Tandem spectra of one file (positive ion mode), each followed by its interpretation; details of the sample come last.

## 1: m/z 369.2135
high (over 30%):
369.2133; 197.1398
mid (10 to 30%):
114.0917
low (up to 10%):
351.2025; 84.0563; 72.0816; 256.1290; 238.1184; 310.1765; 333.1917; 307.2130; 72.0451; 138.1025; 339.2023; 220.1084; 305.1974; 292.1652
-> C17H29N4O5+; most likely C17H28N4O5 as [M+H]+. No structure assigned. (p = 0.75). Collision energy 27.5.
Annotated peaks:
- 369.2133: precursor
- 351.2025: C17H27N4O4+
- 333.1917: C17H25N4O3+
- 310.1765: C15H24N3O4+
- 307.2130: C16H27N4O2+
- 256.1290: C11H18N3O4+
- 238.1184: C11H16N3O3+
- 197.1398: C9H17N4O+
- 138.1025: C7H12N3+
- 114.0917: C6H12NO+
- 84.0563: C3H6N3+
- 72.0816: C4H10N+
- 72.0451: C3H6NO+

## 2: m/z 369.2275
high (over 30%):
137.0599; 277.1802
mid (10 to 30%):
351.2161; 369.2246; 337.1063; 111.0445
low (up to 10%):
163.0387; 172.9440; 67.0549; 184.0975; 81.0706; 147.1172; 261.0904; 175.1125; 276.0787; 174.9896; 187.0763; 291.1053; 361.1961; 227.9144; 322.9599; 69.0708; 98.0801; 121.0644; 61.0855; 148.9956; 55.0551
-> Composition C20H33O6+; not identified further. (p = 0.91). Collision energy 27.5.
Annotated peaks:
- 369.2246: precursor
- 351.2161: C20H31O5+
- 277.1802: C17H25O3+
- 187.0763: C12H11O2+
- 175.1125: C12H15O+
- 163.0387: C9H7O3+
- 147.1172: C11H15+
- 137.0599: C8H9O2+
- 121.0644: C8H9O+
- 111.0445: C6H7O2+
- 81.0706: C6H9+
- 69.0708: C5H9+
- 67.0549: C5H7+
- 55.0551: C4H7+

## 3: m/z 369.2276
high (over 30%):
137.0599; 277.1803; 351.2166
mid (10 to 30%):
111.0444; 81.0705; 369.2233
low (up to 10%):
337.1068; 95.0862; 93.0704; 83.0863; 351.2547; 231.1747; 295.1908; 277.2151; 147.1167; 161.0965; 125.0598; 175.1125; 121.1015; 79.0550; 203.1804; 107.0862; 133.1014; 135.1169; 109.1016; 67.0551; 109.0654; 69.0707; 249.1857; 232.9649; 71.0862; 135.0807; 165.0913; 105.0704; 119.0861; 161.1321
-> Composition C20H33O6+; not identified further. (p = 0.92). Collision energy 27.5.
Annotated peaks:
- 351.2166: C20H31O5+
- 295.1908: C17H27O4+
- 277.1803: C17H25O3+
- 231.1747: C16H23O+
- 203.1804: C15H23+
- 175.1125: C12H15O+
- 161.0965: C11H13O+
- 147.1167: C11H15+
- 137.0599: C8H9O2+
- 135.1169: C10H15+
- 133.1014: C10H13+
- 125.0598: C7H9O2+
- 121.1015: C9H13+
- 111.0444: C6H7O2+
- 109.1016: C8H13+
- 109.0654: C7H9O+
- 107.0862: C8H11+
- 95.0862: C7H11+
- 93.0704: C7H9+
- 83.0863: C6H11+
- 81.0705: C6H9+
- 79.0550: C6H7+
- 67.0551: C5H7+

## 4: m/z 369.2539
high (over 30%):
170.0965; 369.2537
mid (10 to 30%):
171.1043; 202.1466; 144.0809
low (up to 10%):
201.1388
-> Composition C23H33N2O2+; not identified further. (p = 1.00). Collision energy 27.5.
Annotated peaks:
- 369.2537: precursor
- 202.1466: C13H18N2+•
- 171.1043: C12H13N+•
- 170.0965: C12H12N+
- 144.0809: C10H10N+
Ranked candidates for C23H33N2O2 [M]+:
- Prajmaline, CCC[N+]12C(O)C(CC)C3CC1C1N(C)c4ccccc4C14CC2C3C4O (0.30)
- other (0.70)

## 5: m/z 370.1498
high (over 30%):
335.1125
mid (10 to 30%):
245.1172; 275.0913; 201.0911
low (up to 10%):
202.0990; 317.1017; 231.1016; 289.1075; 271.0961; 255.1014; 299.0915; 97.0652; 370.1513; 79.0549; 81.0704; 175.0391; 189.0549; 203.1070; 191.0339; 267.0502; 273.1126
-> C17H24NO8+; most likely C17H20O8 as [M+NH4]+. No structure assigned. (p = 0.97). Collision energy 27.5.
Annotated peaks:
- 370.1513: precursor
- 335.1125: C17H19O7+
- 317.1017: C17H17O6+
- 299.0915: C17H15O5+
- 289.1075: C16H17O5+
- 275.0913: C15H15O5+
- 271.0961: C16H15O4+
- 255.1014: C16H15O3+
- 245.1172: C15H17O3+
- 231.1016: C14H15O3+
- 201.0911: C13H13O2+
- 97.0652: C6H9O+

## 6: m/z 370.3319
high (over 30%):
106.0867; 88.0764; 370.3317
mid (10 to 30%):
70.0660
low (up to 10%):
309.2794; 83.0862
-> Lipid FA 18:1 amide of diethanolamine (C22H43NO3, [M+H]+); chains and positions are not fixed. (p = 0.91). Collision energy 27.5.
Annotated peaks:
- 370.3317: precursor
- 309.2794: C20H37O2+
- 106.0867: C4H12NO2+
- 88.0764: C4H10NO+
- 70.0660: C4H8N+

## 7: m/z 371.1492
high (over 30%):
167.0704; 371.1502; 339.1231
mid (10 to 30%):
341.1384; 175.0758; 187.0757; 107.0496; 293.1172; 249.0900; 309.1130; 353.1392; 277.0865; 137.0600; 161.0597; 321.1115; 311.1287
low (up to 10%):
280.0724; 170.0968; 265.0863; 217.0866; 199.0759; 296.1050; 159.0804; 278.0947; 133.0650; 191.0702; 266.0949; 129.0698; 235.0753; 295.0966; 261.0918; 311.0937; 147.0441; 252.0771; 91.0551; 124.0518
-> Ion formula probably C21H23O6+. (p = 0.88). Collision energy 27.5.
Annotated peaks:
- 371.1502: precursor
- 353.1392: C21H21O5+
- 341.1384: C20H21O5+
- 339.1231: C20H19O5+
- 311.1287: C19H19O4+
- 309.1130: C19H17O4+
- 295.0966: C18H15O4+
- 293.1172: C19H17O3+
- 277.0865: C18H13O3+
- 265.0863: C17H13O3+
- 261.0918: C18H13O2+
- 235.0753: C16H11O2+
- 217.0866: C13H13O3+
- 199.0759: C13H11O2+
- 191.0702: C11H11O3+
- 187.0757: C12H11O2+
- 175.0758: C11H11O2+
- 167.0704: C9H11O3+
- 161.0597: C10H9O2+
- 159.0804: C11H11O+
- 137.0600: C8H9O2+
- 133.0650: C9H9O+
- 129.0698: C10H9+
- 107.0496: C7H7O+

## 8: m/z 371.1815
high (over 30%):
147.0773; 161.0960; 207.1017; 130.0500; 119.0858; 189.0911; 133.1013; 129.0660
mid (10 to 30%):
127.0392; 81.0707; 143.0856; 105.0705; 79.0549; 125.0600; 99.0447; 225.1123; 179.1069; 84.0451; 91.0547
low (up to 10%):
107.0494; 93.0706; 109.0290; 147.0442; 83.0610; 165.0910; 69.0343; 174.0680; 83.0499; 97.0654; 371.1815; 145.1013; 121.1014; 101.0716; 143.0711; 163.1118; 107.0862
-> C17H27N2O7+; most likely C17H26N2O7 as [M+H]+. No structure assigned. (p = 0.95). Collision energy 27.5.
Annotated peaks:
- 371.1815: precursor
- 225.1123: C12H17O4+
- 207.1017: C12H15O3+
- 189.0911: C12H13O2+
- 179.1069: C11H15O2+
- 165.0910: C10H13O2+
- 161.0960: C11H13O+
- 147.0773: C5H11N2O3+
- 147.0442: C9H7O2+
- 145.1013: C11H13+
- 143.0856: C11H11+
- 143.0711: C7H11O3+
- 133.1013: C10H13+
- 130.0500: C5H8NO3+
- 129.0660: C5H9N2O2+
- 127.0392: C6H7O3+
- 125.0600: C7H9O2+
- 121.1014: C9H13+
- 119.0858: C9H11+
- 109.0290: C6H5O2+
- 107.0494: C7H7O+
- 105.0705: C8H9+
- 101.0716: C4H9N2O+
- 99.0447: C5H7O2+
- 97.0654: C6H9O+
- 93.0706: C7H9+
- 91.0547: C7H7+
- 84.0451: C4H6NO+
- 83.0610: C4H7N2+
- 83.0499: C5H7O+
- 81.0707: C6H9+
- 79.0549: C6H7+
- 69.0343: C4H5O+
Ranked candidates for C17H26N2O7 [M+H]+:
- CC(=CC=CCC(C)C(O)CC(=O)O)C(=O)NC(CCC(N)=O)C(=O)O (in silico) (0.19)
- other (0.81)

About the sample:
Source given for the study: Selaginella moellendorffii
Instrument: Q Exactive
Study: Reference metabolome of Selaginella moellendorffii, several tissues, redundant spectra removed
